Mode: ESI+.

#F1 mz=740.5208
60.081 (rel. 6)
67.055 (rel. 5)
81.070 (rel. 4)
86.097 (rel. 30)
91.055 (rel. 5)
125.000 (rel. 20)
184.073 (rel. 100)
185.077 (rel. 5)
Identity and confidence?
The ion is C41H75NO8P+. Confidence 1.00. Eluted at 3.3 min.
Assigned peaks: 60.081 = C3H10N+; 67.055 = C5H7+; 81.070 = C6H9+; 86.097 = C5H12N+; 91.055 = C7H7+; 125.000 = C2H6O4P+; 184.073 = C5H15NO4P+

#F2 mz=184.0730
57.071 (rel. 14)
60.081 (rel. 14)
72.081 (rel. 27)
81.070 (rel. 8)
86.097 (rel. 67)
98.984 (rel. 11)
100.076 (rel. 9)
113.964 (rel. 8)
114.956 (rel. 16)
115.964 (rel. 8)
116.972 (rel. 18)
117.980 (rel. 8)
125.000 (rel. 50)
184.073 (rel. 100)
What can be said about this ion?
The ion is C5H15NO4P+. May be an in-source fragment. Confidence 0.99. Eluted at 3.3 min.
Assigned peaks: 57.071 = C4H9+; 60.081 = C3H10N+; 72.081 = C4H10N+; 86.097 = C5H12N+ (loss of H3PO4); 98.984 = H4O4P+ (loss of C5H11N); 100.076 = C5H10NO+ (loss of H5O3P); 125.000 = C2H6O4P+ (loss of C3H9N); 184.073 = precursor

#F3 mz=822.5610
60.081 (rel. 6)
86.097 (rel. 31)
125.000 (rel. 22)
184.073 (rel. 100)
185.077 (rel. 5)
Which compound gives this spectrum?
C46H81NO9P+; most likely C46H80NO9P as [M+H]+. No structure assigned. Likely class: Glycerophospholipids. Confidence 0.91. Eluted at 3.3 min.
Assigned peaks: 60.081 = C3H10N+; 86.097 = C5H12N+; 125.000 = C2H6O4P+; 184.073 = C5H15NO4P+

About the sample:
Species: Mus musculus
Instrument: Q Exactive
Material: heart slices
Method: C8 column, positive mode, Q Exactive
Data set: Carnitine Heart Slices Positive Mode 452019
